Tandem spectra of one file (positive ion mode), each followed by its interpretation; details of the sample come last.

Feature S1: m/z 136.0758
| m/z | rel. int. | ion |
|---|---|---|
| 91.0547 | 100 | C7H7+ (CH3NO lost) |
| 136.0758 | 22 | C8H10NO+ (precursor) |
Assignment: Composition C8H10NO+; not identified further. Likely class: Benzene and substituted derivatives. Retention 15.7 min.

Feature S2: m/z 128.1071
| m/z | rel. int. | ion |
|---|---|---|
| 82.0657 | 23 | C5H8N+ (C2H6O lost) |
| 83.0861 | 5 | C6H11+ (CH3NO lost) |
| 85.0073 | 13 |  |
| 86.0606 | 72 | C4H8NO+ (C3H6 lost) |
| 86.0969 | 4 | C5H12N+ (C2H2O lost) |
| 87.0683 | 4 |  |
| 100.0762 | 8 | C5H10NO+ (C2H4 lost) |
| 110.0321 | 3 |  |
| 110.0604 | 9 |  |
| 128.1071 | 100 | C7H14NO+ (precursor) |
Assignment: Composition C7H14NO+; not identified further. Retention 15.9 min.

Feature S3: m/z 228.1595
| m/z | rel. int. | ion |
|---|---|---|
| 81.0704 | 22 | C6H9+ |
| 83.0133 | 14 | C4H3O2+ |
| 83.0861 | 14 | C6H11+ |
| 93.0703 | 17 | C7H9+ |
| 95.0860 | 31 | C7H11+ |
| 99.0446 | 20 | C5H7O2+ |
| 100.0397 | 48 | C4H6NO2+ |
| 105.0705 | 21 | C8H9+ |
| 107.0859 | 38 | C8H11+ |
| 109.1014 | 38 | C8H13+ |
| 114.0916 | 60 | C6H12NO+ |
| 119.0859 | 13 | C9H11+ |
| 121.1012 | 24 | C9H13+ |
| 123.1170 | 59 | C9H15+ |
| 126.0550 | 16 | C6H8NO2+ |
| 137.1326 | 20 | C10H17+ (C2H5NO3 lost) |
| 147.1168 | 59 | C11H15+ (CH7NO3 lost) |
| 163.9401 | 22 |  |
| 164.1433 | 24 | C11H18N+ (CH2O2 + H2O lost) |
| 165.1275 | 81 | C11H17O+ (CH5NO2 lost) |
| 175.1117 | 17 | C12H15O+ (2 H2O + NH3 lost) |
| 181.9510 | 16 |  |
| 182.0965 | 31 |  |
| 182.1541 | 100 | C11H20NO+ (CH2O2 lost) |
| 183.1380 | 17 | C11H19O2+ (CH3NO lost) |
| 193.1223 | 52 | C12H17O2+ (H2O + NH3 lost) |
| 210.1492 | 17 | C12H20NO2+ (H2O lost) |
| 211.1328 | 15 | C12H19O3+ (NH3 lost) |
Assignment: Composition C12H22NO3+; not identified further. Retention 15.8 min.

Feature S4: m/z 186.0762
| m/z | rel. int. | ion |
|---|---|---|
| 84.0450 | 41 | C4H6NO+ |
| 85.0290 | 10 | C4H5O2+ |
| 96.0448 | 7 | C5H6NO+ (C3H6O3 lost) |
| 98.0605 | 16 | C5H8NO+ (C3H4O3 lost) |
| 114.0552 | 23 | C5H8NO2+ (C3H4O2 lost) |
| 124.0395 | 12 | C6H6NO2+ (C2H6O2 lost) |
| 126.0551 | 100 | C6H8NO2+ (C2H4O2 lost) |
| 132.9569 | 5 |  |
| 133.9648 | 5 |  |
| 134.9726 | 4 |  |
| 138.0550 | 14 | C7H8NO2+ (CH4O2 lost) |
| 140.0705 | 7 | C7H10NO2+ (CH2O2 lost) |
| 140.1071 | 4 |  |
| 144.0656 | 31 | C6H10NO3+ (C2H2O lost) |
| 168.0656 | 13 | C8H10NO3+ (H2O lost) |
| 186.0759 | 21 | C8H12NO4+ (precursor) |
Assignment: Composition C8H12NO4+; not identified further. Retention 15.6 min.

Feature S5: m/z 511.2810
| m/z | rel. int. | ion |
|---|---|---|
| 81.0704 | 19 | C6H9+ |
| 91.0548 | 19 | C7H7+ |
| 93.0704 | 16 | C7H9+ |
| 100.0397 | 55 | C4H6NO2+ |
| 107.0858 | 14 | C8H11+ |
| 109.1015 | 38 | C8H13+ |
| 121.1014 | 20 | C9H13+ |
| 144.0292 | 27 | C5H6NO4+ |
| 154.0499 | 26 | C7H8NO3+ |
| 159.0802 | 15 | C11H11O+ |
| 251.1792 | 35 | C19H23+ |
| 269.1899 | 32 | C19H25O+ |
| 279.1745 | 24 | C20H23O+ |
| 293.1900 | 14 | C21H25O+ |
| 321.1850 | 22 | C22H25O2+ |
| 335.1656 | 13 | C22H23O3+ |
| 352.1906 | 45 | C22H26NO3+ |
| 374.2112 | 23 | C25H28NO2+ |
| 375.1956 | 13 | C25H27O3+ |
| 381.2549 | 15 | C24H33N2O2+ |
| 392.2224 | 34 | C25H30NO3+ |
| 402.2057 | 37 | C26H28NO3+ |
| 420.2166 | 100 | C26H30NO4+ (C3H9NO2 lost) |
| 437.2432 | 20 | C26H33N2O4+ (C3H6O2 lost) |
| 438.2272 | 58 | C26H32NO5+ (C3H7NO lost) |
| 464.2433 | 13 | C28H34NO5+ (CH5NO lost) |
| 475.2599 | 25 | C29H35N2O4+ (2 H2O lost) |
| 493.2654 | 51 |  |
Assignment: Ion C29H39N2O6+, likely [M+H]+ of C29H38N2O6; structure open. Retention 13.4 min.
Candidates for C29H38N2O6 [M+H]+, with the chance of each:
  10% Maltophilin, CCC1CC2CC3C4CC=CC(=O)NCCC(O)C5NC(=O)C(=C(O)C=CC4CC(=O)C3C2C1C)C5=O
  90% something else

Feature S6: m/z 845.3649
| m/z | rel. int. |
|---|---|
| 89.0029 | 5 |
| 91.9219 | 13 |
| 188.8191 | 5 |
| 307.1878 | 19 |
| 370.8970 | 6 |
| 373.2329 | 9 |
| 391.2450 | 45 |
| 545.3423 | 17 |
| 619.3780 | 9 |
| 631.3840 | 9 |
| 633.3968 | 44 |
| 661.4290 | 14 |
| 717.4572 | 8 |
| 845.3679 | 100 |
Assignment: Unknown. Retention 14.4 min.

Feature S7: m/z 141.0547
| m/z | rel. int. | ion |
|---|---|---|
| 71.0135 | 9 | C3H3O2+ (C4H6O lost) |
| 71.0499 | 100 | C4H7O+ (C3H2O2 lost) |
| 81.0341 | 10 | C5H5O+ (C2H4O2 lost) |
| 85.0654 | 8 | C5H9O+ (C2O2 lost) |
| 86.0042 | 5 |  |
| 95.0496 | 68 | C6H7O+ (CH2O2 lost) |
| 95.0860 | 10 |  |
| 113.0600 | 30 | C6H9O2+ (CO lost) |
| 116.9722 | 18 |  |
| 117.9699 | 8 |  |
| 118.9677 | 5 |  |
| 123.0444 | 4 | C7H7O2+ (H2O lost) |
| 141.0546 | 41 | C7H9O3+ (precursor) |
Assignment: Composition C7H9O3+; not identified further. Retention 15.6 min.

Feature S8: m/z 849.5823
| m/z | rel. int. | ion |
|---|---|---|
| 79.0547 | 8 | C6H7+ |
| 81.0704 | 8 | C6H9+ |
| 93.0705 | 12 | C7H9+ |
| 95.0861 | 13 | C7H11+ |
| 97.0652 | 8 | C6H9O+ |
| 107.0859 | 100 | C8H11+ |
| 109.0651 | 7 | C7H9O+ |
| 109.1015 | 9 | C8H13+ |
| 121.1014 | 11 | C9H13+ |
| 123.0808 | 29 | C8H11O+ |
| 125.0963 | 49 | C8H13O+ |
| 135.0807 | 21 | C9H11O+ |
| 139.1116 | 8 | C9H15O+ |
| 149.0963 | 14 | C10H13O+ |
| 153.0911 | 52 | C9H13O2+ |
| 159.1175 | 7 | C12H15+ |
| 167.1070 | 24 | C10H15O2+ |
| 177.1272 | 15 | C12H17O+ |
| 185.1174 | 73 | C10H17O3+ |
| 207.1388 | 7 | C13H19O2+ |
| 358.2374 | 8 | C22H32NO3+ |
| 572.3962 | 19 | C34H54NO6+ |
| 653.4356 | 8 | C35H61N2O9+ |
| 671.4520 | 22 | C40H63O8+ |
| 689.4521 | 10 |  |
| 729.4479 | 7 |  |
| 782.5209 | 21 | C46H72NO9+ (CH9NO2 lost) |
| 800.5271 | 14 |  |
Assignment: Ion C47H81N2O11+, likely [M+NH4]+ of C47H77NO11; structure open. Retention 14.9 min.

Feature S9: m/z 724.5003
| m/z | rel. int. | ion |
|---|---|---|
| 81.0704 | 10 | C6H9+ |
| 83.0862 | 9 | C6H11+ |
| 93.0704 | 14 | C7H9+ |
| 95.0861 | 12 | C7H11+ |
| 107.0859 | 68 | C8H11+ |
| 109.0651 | 12 | C7H9O+ |
| 109.1015 | 18 | C8H13+ |
| 121.1014 | 14 | C9H13+ |
| 123.0807 | 31 | C8H11O+ |
| 125.0963 | 100 | C8H13O+ |
| 133.1010 | 12 | C10H13+ |
| 135.0808 | 20 | C9H11O+ |
| 137.0966 | 13 | C9H13O+ |
| 149.0962 | 84 | C10H13O+ |
| 153.0910 | 37 | C9H13O2+ |
| 159.1171 | 9 | C12H15+ |
| 163.1120 | 8 | C11H15O+ |
| 167.1069 | 9 | C10H15O2+ |
| 171.1018 | 17 | C9H15O3+ |
| 177.1273 | 8 | C12H17O+ |
| 247.1692 | 17 | C16H23O2+ |
| 331.2265 | 13 | C21H31O3+ |
| 449.2885 | 9 |  |
| 461.3284 | 15 |  |
| 639.4265 | 17 | C39H59O7+ (CH11NO3 lost) |
| 657.4365 | 43 | C39H61O8+ (CH9NO2 lost) |
| 675.4438 | 13 |  |
| 724.5014 | 20 | C40H70NO10+ (precursor) |
Assignment: Ion C40H70NO10+, likely [M+NH4]+ of C40H66O10; structure open. Retention 15.1 min.
Candidates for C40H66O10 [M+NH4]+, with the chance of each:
  45% COC1CC(CC2CCC(C)C(C(C)C(=O)O)O2)OC2(OC(C)(C3CCC(C)(C4OC(C5OC(C=O)C(C)CC5C)CC4C)O3)CC2C)C1C
  55% something else

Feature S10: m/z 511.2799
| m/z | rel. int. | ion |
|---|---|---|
| 81.0705 | 23 | C6H9+ |
| 91.0547 | 23 | C7H7+ |
| 93.0705 | 21 | C7H9+ |
| 100.0397 | 57 | C4H6NO2+ |
| 109.1015 | 40 | C8H13+ |
| 121.1013 | 24 | C9H13+ |
| 123.1170 | 18 | C9H15+ |
| 142.0500 | 20 | C6H8NO3+ |
| 144.0291 | 24 | C5H6NO4+ |
| 154.0496 | 33 | C7H8NO3+ |
| 159.0806 | 18 | C11H11O+ |
| 251.1794 | 39 | C19H23+ |
| 253.1592 | 18 | C18H21O+ |
| 269.1901 | 35 | C19H25O+ |
| 279.1745 | 25 | C20H23O+ |
| 293.1894 | 18 | C21H25O+ |
| 297.1846 | 17 | C20H25O2+ |
| 321.1846 | 24 | C22H25O2+ |
| 352.1902 | 59 | C22H26NO3+ |
| 374.2113 | 28 | C25H28NO2+ |
| 381.2549 | 22 | C24H33N2O2+ |
| 392.2223 | 39 | C25H30NO3+ |
| 402.2057 | 36 | C26H28NO3+ |
| 420.2166 | 100 | C26H30NO4+ (C3H9NO2 lost) |
| 437.2433 | 21 | C26H33N2O4+ (C3H6O2 lost) |
| 438.2277 | 63 | C26H32NO5+ (C3H7NO lost) |
| 475.2600 | 28 | C29H35N2O4+ (2 H2O lost) |
| 493.2655 | 62 |  |
Assignment: Ion C29H39N2O6+, likely [M+H]+ of C29H38N2O6; structure open. Retention 13.4 min.
Candidates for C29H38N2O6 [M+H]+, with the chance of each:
  10% Maltophilin, CCC1CC2CC3C4CC=CC(=O)NCCC(O)C5NC(=O)C(=C(O)C=CC4CC(=O)C3C2C1C)C5=O
  90% something else

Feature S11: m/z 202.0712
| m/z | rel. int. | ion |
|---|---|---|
| 72.0451 | 34 | C3H6NO+ |
| 81.0340 | 11 | C5H5O+ |
| 84.0451 | 12 | C4H6NO+ |
| 88.0398 | 8 | C3H6NO2+ |
| 96.0449 | 93 | C5H6NO+ |
| 97.0289 | 12 | C5H5O2+ |
| 98.0604 | 32 | C5H8NO+ |
| 112.0396 | 40 | C5H6NO2+ (C3H6O3 lost) |
| 113.0236 | 42 | C5H5O3+ (C3H7NO2 lost) |
| 114.0553 | 65 | C5H8NO2+ (C3H4O3 lost) |
| 124.0395 | 58 | C6H6NO2+ (C2H6O3 lost) |
| 125.0236 | 39 | C6H5O3+ (C2H7NO2 lost) |
| 129.0701 | 16 |  |
| 130.0652 | 29 |  |
| 131.0730 | 20 |  |
| 142.0500 | 100 | C6H8NO3+ (C2H4O2 lost) |
| 142.1228 | 9 |  |
| 146.0601 | 14 |  |
| 146.0959 | 24 |  |
| 147.0803 | 15 |  |
| 156.0806 | 14 |  |
| 157.0647 | 23 |  |
| 159.0677 | 13 |  |
| 160.0606 | 30 | C6H10NO4+ (C2H2O lost) |
| 174.0553 | 12 |  |
| 174.0903 | 11 |  |
| 184.0759 | 15 |  |
| 187.0627 | 10 |  |
Assignment: Composition C8H12NO5+; not identified further. Retention 15.8 min.
Candidates, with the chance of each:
  29% CC(=O)NC1C(=O)OC(CO)C(O)C1O as [M+H-H2O]+
  12% CC(=O)NC1=CC(O)C(CO)OC1=O as [M+H]+
  5% CC(=O)NC1C2OCC(O2)C2OC12O as [M+H]+
  54% something else

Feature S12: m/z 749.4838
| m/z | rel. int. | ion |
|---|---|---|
| 81.0704 | 12 | C6H9+ |
| 83.0861 | 8 | C6H11+ |
| 93.0703 | 15 | C7H9+ |
| 95.0859 | 15 | C7H11+ |
| 99.0808 | 8 | C6H11O+ |
| 105.0702 | 8 | C8H9+ |
| 107.0859 | 70 | C8H11+ |
| 109.0651 | 19 | C7H9O+ |
| 109.1015 | 19 | C8H13+ |
| 111.0807 | 8 | C7H11O+ |
| 119.0857 | 10 | C9H11+ |
| 121.1013 | 12 | C9H13+ |
| 123.0806 | 33 | C8H11O+ |
| 125.0962 | 100 | C8H13O+ |
| 131.0855 | 8 | C10H11+ |
| 133.1012 | 10 | C10H13+ |
| 135.0804 | 21 | C9H11O+ |
| 137.0961 | 12 | C9H13O+ |
| 149.0961 | 77 | C10H13O+ |
| 153.0909 | 33 | C9H13O2+ |
| 159.1167 | 9 | C12H15+ |
| 163.1117 | 10 | C11H15O+ |
| 171.1017 | 15 | C9H15O3+ |
| 177.1273 | 8 | C12H17O+ |
| 207.1377 | 7 | C13H19O2+ |
| 247.1690 | 20 | C16H23O2+ |
| 331.2262 | 8 | C21H31O3+ |
| 639.4253 | 10 | C39H59O7+ |
Assignment: Composition C42H69O11+; not identified further. Retention 13.4 min.

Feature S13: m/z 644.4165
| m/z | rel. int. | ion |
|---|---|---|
| 81.0705 | 24 | C6H9+ |
| 84.0814 | 100 | C5H10N+ |
| 93.0704 | 25 | C7H9+ |
| 95.0861 | 32 | C7H11+ |
| 105.0702 | 18 | C8H9+ |
| 107.0860 | 23 | C8H11+ |
| 109.1014 | 23 | C8H13+ |
| 119.0858 | 24 | C9H11+ |
| 121.1015 | 25 | C9H13+ |
| 123.1170 | 25 | C9H15+ |
| 128.0709 | 24 | C6H10NO2+ |
| 130.0863 | 86 | C6H12NO2+ |
| 133.1012 | 35 | C10H13+ |
| 147.1168 | 28 | C11H15+ |
| 159.1172 | 31 | C12H15+ |
| 161.1325 | 35 | C12H17+ |
| 173.1324 | 17 | C13H17+ |
| 185.0814 | 22 | C9H13O4+ |
| 187.1115 | 27 | C13H15O+ |
| 203.1797 | 46 | C15H23+ |
| 205.1219 | 18 | C13H17O2+ |
| 229.1953 | 21 | C17H25+ |
| 250.1439 | 17 | C14H20NO3+ |
| 278.1379 | 16 |  |
| 324.1442 | 54 | C16H22NO6+ |
| 336.1810 | 18 | C18H26NO5+ |
| 344.1853 | 23 | C20H26NO4+ |
| 590.3836 | 16 | C37H52NO5+ (3 H2O lost) |
Assignment: Composition C37H58NO8+; not identified further. Retention 15.6 min.

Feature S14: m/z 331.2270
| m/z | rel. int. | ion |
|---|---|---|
| 81.0705 | 11 | C6H9+ |
| 93.0703 | 13 | C7H9+ |
| 95.0860 | 19 | C7H11+ |
| 105.0703 | 11 | C8H9+ |
| 107.0859 | 40 | C8H11+ |
| 109.0652 | 8 | C7H9O+ |
| 109.1015 | 18 | C8H13+ |
| 111.0809 | 11 | C7H11O+ |
| 119.0857 | 32 | C9H11+ |
| 121.1014 | 13 | C9H13+ |
| 123.0806 | 19 | C8H11O+ |
| 125.0962 | 34 | C8H13O+ |
| 133.1013 | 19 | C10H13+ |
| 135.0807 | 9 | C9H11O+ |
| 135.1169 | 45 | C10H15+ |
| 137.0961 | 18 | C9H13O+ |
| 147.1169 | 10 | C11H15+ |
| 149.0961 | 100 | C10H13O+ |
| 159.1171 | 8 | C12H15+ |
| 161.1325 | 27 | C12H17+ |
| 163.1116 | 9 | C11H15O+ |
| 165.0909 | 8 | C10H13O2+ |
| 177.1272 | 9 | C12H17O+ |
| 179.1427 | 14 | C12H19O+ |
| 207.1378 | 17 | C13H19O2+ |
| 247.1690 | 19 | C16H23O2+ (C5H8O lost) |
| 313.2160 | 11 | C21H29O2+ (H2O lost) |
| 331.2265 | 46 | C21H31O3+ (precursor) |
Assignment: Best ion formula, uncertain: C21H31O3+. Retention 13.7 min.

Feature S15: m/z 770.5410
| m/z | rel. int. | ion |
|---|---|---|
| 81.0704 | 11 | C6H9+ |
| 93.0704 | 20 | C7H9+ |
| 95.0859 | 16 | C7H11+ |
| 107.0859 | 100 | C8H11+ |
| 109.0652 | 10 | C7H9O+ |
| 109.1016 | 12 | C8H13+ |
| 121.1015 | 10 | C9H13+ |
| 123.0807 | 32 | C8H11O+ |
| 125.0963 | 85 | C8H13O+ |
| 131.0859 | 9 | C10H11+ |
| 133.1013 | 10 | C10H13+ |
| 135.0807 | 25 | C9H11O+ |
| 139.1118 | 8 | C9H15O+ |
| 149.0960 | 49 | C10H13O+ |
| 153.0910 | 52 | C9H13O2+ |
| 159.1173 | 10 | C12H15+ |
| 161.1324 | 8 | C12H17+ |
| 167.1066 | 44 | C10H15O2+ |
| 177.1275 | 10 | C12H17O+ |
| 185.1174 | 60 | C10H17O3+ |
| 237.1484 | 10 | C14H21O3+ |
| 247.1696 | 11 | C16H23O2+ |
| 265.1805 | 19 | C16H25O3+ |
| 331.2275 | 10 | C21H31O3+ |
| 461.3274 | 21 | C28H45O5+ |
| 653.4360 | 10 |  |
| 671.4496 | 34 |  |
| 689.4606 | 15 | C40H65O9+ (C2H11NO2 lost) |
Assignment: Ion C42H76NO11+, likely [M+NH4]+ of C42H72O11; structure open. Retention 15.1 min.

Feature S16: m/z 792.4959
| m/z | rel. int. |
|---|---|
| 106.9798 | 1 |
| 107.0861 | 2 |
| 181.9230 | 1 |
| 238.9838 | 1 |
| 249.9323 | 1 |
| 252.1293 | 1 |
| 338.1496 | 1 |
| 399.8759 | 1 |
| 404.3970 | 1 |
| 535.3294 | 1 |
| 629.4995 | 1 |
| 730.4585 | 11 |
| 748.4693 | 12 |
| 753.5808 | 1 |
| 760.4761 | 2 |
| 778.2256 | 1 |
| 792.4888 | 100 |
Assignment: Unknown. Retention 14.5 min.

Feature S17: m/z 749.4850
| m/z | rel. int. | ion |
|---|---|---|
| 79.0548 | 8 | C6H7+ |
| 81.0705 | 12 | C6H9+ |
| 93.0703 | 14 | C7H9+ |
| 95.0859 | 14 | C7H11+ |
| 97.0652 | 8 | C6H9O+ |
| 99.0808 | 7 | C6H11O+ |
| 105.0702 | 8 | C8H9+ |
| 107.0858 | 63 | C8H11+ |
| 109.0650 | 18 | C7H9O+ |
| 109.1015 | 17 | C8H13+ |
| 111.0806 | 7 | C7H11O+ |
| 119.0856 | 11 | C9H11+ |
| 121.1013 | 13 | C9H13+ |
| 123.0806 | 33 | C8H11O+ |
| 125.0962 | 100 | C8H13O+ |
| 133.1012 | 11 | C10H13+ |
| 135.0804 | 19 | C9H11O+ |
| 137.0960 | 11 | C9H13O+ |
| 149.0961 | 72 | C10H13O+ |
| 153.0909 | 32 | C9H13O2+ |
| 159.1168 | 9 | C12H15+ |
| 161.1324 | 7 | C12H17+ |
| 163.1116 | 9 | C11H15O+ |
| 171.1018 | 16 | C9H15O3+ |
| 247.1690 | 21 | C16H23O2+ |
| 331.2266 | 8 | C21H31O3+ |
| 639.4264 | 8 | C39H59O7+ |
| 705.4554 | 10 | C40H65O10+ (C2H4O lost) |
Assignment: Composition C42H69O11+; not identified further. Retention 13.4 min.

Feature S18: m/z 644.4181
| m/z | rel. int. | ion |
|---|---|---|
| 81.0704 | 27 | C6H9+ |
| 84.0813 | 100 | C5H10N+ |
| 93.0703 | 40 | C7H9+ |
| 95.0860 | 46 | C7H11+ |
| 105.0701 | 20 | C8H9+ |
| 107.0860 | 30 | C8H11+ |
| 109.1015 | 29 | C8H13+ |
| 119.0856 | 28 | C9H11+ |
| 121.0650 | 19 | C8H9O+ |
| 121.1013 | 26 | C9H13+ |
| 123.1170 | 29 | C9H15+ |
| 128.0708 | 25 | C6H10NO2+ |
| 130.0864 | 93 | C6H12NO2+ |
| 133.1012 | 33 | C10H13+ |
| 135.1170 | 19 | C10H15+ |
| 147.1167 | 27 | C11H15+ |
| 159.1171 | 35 | C12H15+ |
| 161.1324 | 40 | C12H17+ |
| 173.1324 | 18 | C13H17+ |
| 185.0809 | 26 | C9H13O4+ |
| 187.1120 | 29 | C13H15O+ |
| 201.1632 | 18 | C15H21+ |
| 203.1792 | 38 | C15H23+ |
| 205.1220 | 22 | C13H17O2+ |
| 215.1796 | 18 | C16H23+ |
| 229.1953 | 27 | C17H25+ |
| 324.1440 | 50 | C16H22NO6+ |
| 344.1854 | 22 | C20H26NO4+ |
Assignment: Composition C37H58NO8+; not identified further. Retention 14.0 min.

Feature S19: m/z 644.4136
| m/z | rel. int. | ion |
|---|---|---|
| 81.0704 | 27 | C6H9+ |
| 84.0813 | 100 | C5H10N+ |
| 93.0704 | 33 | C7H9+ |
| 95.0860 | 38 | C7H11+ |
| 105.0702 | 23 | C8H9+ |
| 107.0859 | 28 | C8H11+ |
| 109.1015 | 27 | C8H13+ |
| 119.0857 | 24 | C9H11+ |
| 121.1013 | 28 | C9H13+ |
| 123.1170 | 24 | C9H15+ |
| 128.0707 | 29 | C6H10NO2+ |
| 130.0864 | 89 | C6H12NO2+ |
| 133.1013 | 31 | C10H13+ |
| 135.1169 | 18 | C10H15+ |
| 147.1167 | 23 | C11H15+ |
| 159.1168 | 35 | C12H15+ |
| 161.1324 | 31 | C12H17+ |
| 173.1326 | 18 | C13H17+ |
| 185.0810 | 18 | C9H13O4+ |
| 187.1117 | 31 | C13H15O+ |
| 197.0961 | 17 | C14H13O+ |
| 203.1796 | 45 | C15H23+ |
| 205.1221 | 17 | C13H17O2+ |
| 229.1948 | 21 | C17H25+ |
| 278.1384 | 17 | C15H20NO4+ |
| 324.1438 | 48 | C16H22NO6+ |
| 344.1856 | 24 | C20H26NO4+ |
| 644.4189 | 30 | C37H58NO8+ (precursor) |
Assignment: Composition C37H58NO8+; not identified further. Retention 13.1 min.

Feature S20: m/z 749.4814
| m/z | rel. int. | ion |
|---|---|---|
| 81.0704 | 14 | C6H9+ |
| 93.0703 | 19 | C7H9+ |
| 95.0860 | 18 | C7H11+ |
| 97.0652 | 9 | C6H9O+ |
| 105.0702 | 9 | C8H9+ |
| 107.0858 | 69 | C8H11+ |
| 108.0892 | 14 |  |
| 109.0651 | 20 | C7H9O+ |
| 109.1015 | 21 | C8H13+ |
| 111.0806 | 10 | C7H11O+ |
| 113.0964 | 11 | C7H13O+ |
| 119.0857 | 10 | C9H11+ |
| 121.1013 | 15 | C9H13+ |
| 123.0806 | 38 | C8H11O+ |
| 125.0962 | 100 | C8H13O+ |
| 126.0995 | 21 |  |
| 133.1012 | 14 | C10H13+ |
| 135.0804 | 21 | C9H11O+ |
| 137.0961 | 11 | C9H13O+ |
| 149.0960 | 72 | C10H13O+ |
| 150.0993 | 19 |  |
| 153.0909 | 32 | C9H13O2+ |
| 159.1167 | 10 | C12H15+ |
| 163.1116 | 9 | C11H15O+ |
| 171.1017 | 15 | C9H15O3+ |
| 247.1691 | 15 | C16H23O2+ |
| 248.1725 | 9 |  |
| 640.4278 | 9 |  |
Assignment: Composition C42H69O11+; not identified further. Retention 13.2 min.

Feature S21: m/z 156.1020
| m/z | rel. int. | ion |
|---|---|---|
| 71.0498 | 4 | C4H7O+ (C4H7NO lost) |
| 72.0815 | 79 | C4H10N+ (C4H4O2 lost) |
| 72.9378 | 24 |  |
| 73.9382 | 11 |  |
| 79.0549 | 28 | C6H7+ (C2H7NO2 lost) |
| 81.0705 | 25 | C6H9+ (C2H5NO2 lost) |
| 84.0813 | 8 | C5H10N+ (C3H4O2 lost) |
| 85.0290 | 15 | C4H5O2+ (C4H9N lost) |
| 86.0605 | 4 | C4H8NO+ (C4H6O lost) |
| 90.9482 | 15 |  |
| 91.9486 | 6 |  |
| 96.0449 | 9 | C5H6NO+ (C3H8O lost) |
| 96.0813 | 20 | C6H10N+ (C2H4O2 lost) |
| 108.9584 | 6 |  |
| 110.0602 | 9 | C6H8NO+ (C2H6O lost) |
| 110.0966 | 6 | C7H12N+ (CH2O2 lost) |
| 111.0808 | 73 | C7H11O+ (CH3NO lost) |
| 113.9640 | 16 |  |
| 114.0553 | 22 | C5H8NO2+ (C3H6 lost) |
| 114.9656 | 11 |  |
| 124.0759 | 8 | C7H10NO+ (CH4O lost) |
| 128.0708 | 4 | C6H10NO2+ (C2H4 lost) |
| 131.9744 | 12 |  |
| 132.9585 | 4 |  |
| 132.9770 | 15 |  |
| 138.0548 | 7 |  |
| 138.0915 | 8 | C8H12NO+ (H2O lost) |
| 156.1020 | 100 | C8H14NO2+ (precursor) |
Assignment: Composition C8H14NO2+; not identified further. Retention 15.9 min.

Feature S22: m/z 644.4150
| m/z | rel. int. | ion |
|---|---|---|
| 81.0705 | 34 | C6H9+ |
| 84.0813 | 94 | C5H10N+ |
| 93.0704 | 35 | C7H9+ |
| 95.0860 | 40 | C7H11+ |
| 105.0703 | 22 | C8H9+ |
| 107.0860 | 40 | C8H11+ |
| 109.1016 | 27 | C8H13+ |
| 119.0858 | 24 | C9H11+ |
| 121.1015 | 28 | C9H13+ |
| 123.1170 | 24 | C9H15+ |
| 128.0709 | 30 | C6H10NO2+ |
| 130.0864 | 100 | C6H12NO2+ |
| 133.1013 | 34 | C10H13+ |
| 135.1170 | 21 | C10H15+ |
| 147.1162 | 27 | C11H15+ |
| 159.1168 | 35 | C12H15+ |
| 161.0961 | 18 | C11H13O+ |
| 161.1324 | 32 | C12H17+ |
| 173.1325 | 17 | C13H17+ |
| 185.0811 | 18 | C9H13O4+ |
| 187.1117 | 25 | C13H15O+ |
| 203.1796 | 55 | C15H23+ |
| 229.1950 | 22 | C17H25+ |
| 250.1439 | 18 | C14H20NO3+ |
| 324.1443 | 47 | C16H22NO6+ |
| 336.1826 | 18 |  |
| 344.1850 | 25 | C20H26NO4+ |
| 590.3825 | 20 |  |
Assignment: Composition C37H58NO8+; not identified further. Retention 14.0 min.

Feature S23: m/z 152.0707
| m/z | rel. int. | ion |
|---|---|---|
| 79.0549 | 10 | C6H7+ (C2H3NO2 lost) |
| 81.0705 | 7 | C6H9+ (C2HNO2 lost) |
| 82.0657 | 8 | C5H8N+ (C3H2O2 lost) |
| 83.0497 | 10 | C5H7O+ (C3H3NO lost) |
| 84.0814 | 11 |  |
| 88.0048 | 14 |  |
| 91.0548 | 8 | C7H7+ (CH3NO2 lost) |
| 93.0704 | 20 | C7H9+ (CHNO2 lost) |
| 95.0497 | 21 | C6H7O+ (C2H3NO lost) |
| 96.0449 | 10 | C5H6NO+ (C3H4O lost) |
| 97.0100 | 10 |  |
| 106.0290 | 4 | C6H4NO+ (C2H6O lost) |
| 106.0658 | 4 | C7H8N+ (CH2O2 lost) |
| 107.0495 | 100 | C7H7O+ (CH3NO lost) |
| 107.0859 | 36 |  |
| 109.1016 | 44 |  |
| 110.0604 | 22 | C6H8NO+ (C2H2O lost) |
| 124.0396 | 10 | C6H6NO2+ (C2H4 lost) |
| 124.0760 | 7 | C7H10NO+ (CO lost) |
| 134.0602 | 15 | C8H8NO+ (H2O lost) |
| 135.0441 | 7 | C8H7O2+ (NH3 lost) |
| 135.0805 | 39 |  |
| 152.0705 | 39 | C8H10NO2+ (precursor) |
Assignment: Composition C8H10NO2+; not identified further. Retention 16.0 min.

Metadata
Organism listed for the study: Streptomyces
MS platform: Q Exactive
Medium: MYM
Extract: methanol
Genotype: wild type
Project: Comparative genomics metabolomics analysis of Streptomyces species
